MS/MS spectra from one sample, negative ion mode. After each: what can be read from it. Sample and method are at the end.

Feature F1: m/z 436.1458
over 20%:
61.9883
5 to 20%:
59.0138 [C2H3O2-] 71.0138 [C3H3O2-] 111.0088 [C5H3O3-] 127.0401 [C6H7O3-] 139.0402 [C7H7O3-] 143.0350 [C6H7O4-]
up to 5%:
171.0298 [C7H7O5-] 201.0401 [C8H9O6-]
Call: Formula only (level 4): ion C17H26NO12-; adduct uncertain. CE 27.5.

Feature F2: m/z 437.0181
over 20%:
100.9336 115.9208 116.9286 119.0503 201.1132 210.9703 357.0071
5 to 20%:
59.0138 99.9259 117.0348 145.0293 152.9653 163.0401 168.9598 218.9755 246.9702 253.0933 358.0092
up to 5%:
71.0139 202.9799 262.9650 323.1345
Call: Unassigned. CE 27.5.

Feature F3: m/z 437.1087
over 20%:
161.0244 [C9H5O3-]
5 to 20%:
113.0245 [C5H5O3-] 133.0296 [C8H5O2-]
up to 5%:
59.0138 [C2H3O2-]
Call: C20H21O11-; most likely C20H22O11 as [M-H]-. No structure assigned. Estimated probability 0.93. CE 27.5.

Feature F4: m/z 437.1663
over 20%:
59.0138 [C2H3O2-] 71.0138 [C3H3O2-] 89.0244 [C3H5O3-] 101.0244 [C4H5O3-] 113.0245 [C5H5O3-] 323.1346 [C13H23O9- (loss of C5H6O3)]
5 to 20%:
85.0295 [C4H5O2-] 119.0350 [C4H7O4-] 139.0402 [C7H7O3-] 160.0411 161.0454 [C6H9O5-] 191.0562 [C7H11O6-] 201.0405 [C8H9O6-] 324.1364 437.1605
up to 5%:
73.0294 [C3H5O2-] 131.0349 [C5H7O4-]
Call: Composition C18H29O12-; not identified further. Estimated probability 0.99. CE 27.5.

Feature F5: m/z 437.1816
over 20%:
59.0138 [C2H3O2-] 136.0530 [C8H8O2-•] 151.0765 [C9H11O2-] 242.0949 [C15H14O3-•] 257.1184 [C16H17O3- (loss of C6H12O6)] 437.1818 [C22H29O9- (precursor)]
5 to 20%:
71.0138 [C3H3O2-] 89.0244 [C3H5O3-] 101.0243 [C4H5O3-] 119.0350 [C4H7O4-] 135.0452 [C8H7O2-] 151.0401 [C8H7O3-] 258.1219
up to 5%:
85.0297 [C4H5O2-] 113.0244 [C5H5O3-] 125.0610 [C7H9O2-]
Call: C22H29O9-; most likely C22H30O9 as [M-H]-. No structure assigned. Estimated probability 0.95. CE 27.5.

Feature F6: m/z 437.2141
over 20%:
88.0404 [C3H6NO2-] 146.0823 [C6H12NO3-] 218.1032 [C9H16NO5-]
5 to 20%:
71.0137 [C3H3O2-] 71.0501 [C4H7O-] 82.9541 173.0452 [C7H9O5-] 191.0563 [C7H11O6-]
up to 5%:
131.0351 [C5H7O4-] 219.1075
Call: Composition C18H33N2O10-; not identified further. Estimated probability 1.00. CE 27.5.

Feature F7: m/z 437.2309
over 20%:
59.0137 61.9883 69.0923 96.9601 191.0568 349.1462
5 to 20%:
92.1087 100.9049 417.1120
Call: Unknown. CE 27.5.

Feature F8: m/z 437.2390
over 20%:
59.0138 [C2H3O2-]
Call: Ion formula probably C20H37O10-. Estimated probability 0.57. CE 27.5.

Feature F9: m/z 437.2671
over 20%:
269.2484 [C17H33O2- (loss of C4H9O5P)]
5 to 20%:
78.9590 [O3P-] 270.2523 437.2676 [C21H42O7P- (precursor)]
Call: C21H42O7P-; most likely C21H43O7P as [M-H]-. No structure assigned. Likely class: Glycerophospholipids. Estimated probability 0.99. CE 27.5.
Ranked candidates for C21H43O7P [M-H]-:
CCCCCCCCCCCCCCCCC(=O)OCC(O)COP(=O)(O)OC (in silico): 15%
CCCCCCCCCCCCCCCCC(=O)OC(CO)COP(=O)(O)OC (in silico): 3%
something else: 82%

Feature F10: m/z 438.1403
over 20%:
146.0611 [C9H8NO-] 190.0509 [C10H8NO3-]
5 to 20%:
61.9883 73.0294 [C3H5O2-] 103.0400 [C4H7O3-] 125.0244 [C6H5O3-] 144.0456 [C9H6NO-] 334.0926 [C16H16NO7- (loss of C4H8O3)]
up to 5%:
191.0553
Call: Precursor ion composition C20H24NO10-; no structure assigned. CE 27.5.

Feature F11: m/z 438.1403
over 20%:
61.9883
5 to 20%:
59.0137 [C2H3O2-]
Call: Ion formula probably C20H24NO10-. Estimated probability 0.73. CE 27.5.

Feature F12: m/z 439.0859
over 20%:
78.9590 [O3P-] 96.9695 [H2O4P-]
5 to 20%:
59.0138 [C2H3O2-] 71.0137 [C3H3O2-] 89.0244 [C3H5O3-] 96.9604 341.1086 [C12H21O11- (loss of H3PO4)]
Call: C12H24O15P-; most likely C12H25O15P as [M-H]-. No structure assigned. Estimated probability 0.95. CE 27.5.
Ranked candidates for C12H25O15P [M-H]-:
O=P(O)(O)OC(O)C(O)C(O)C(O)C(O)COC1OC(CO)C(O)C(O)C1O (in silico): 7%
O=P(O)(O)OCC(O)C(O)C(O)C(O)C(O)OCC1OC(O)C(O)C(O)C1O (in silico): 3%
something else: 90%

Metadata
Species named by the depositors: Stemona japonica
Acquired on: Q Exactive
Title: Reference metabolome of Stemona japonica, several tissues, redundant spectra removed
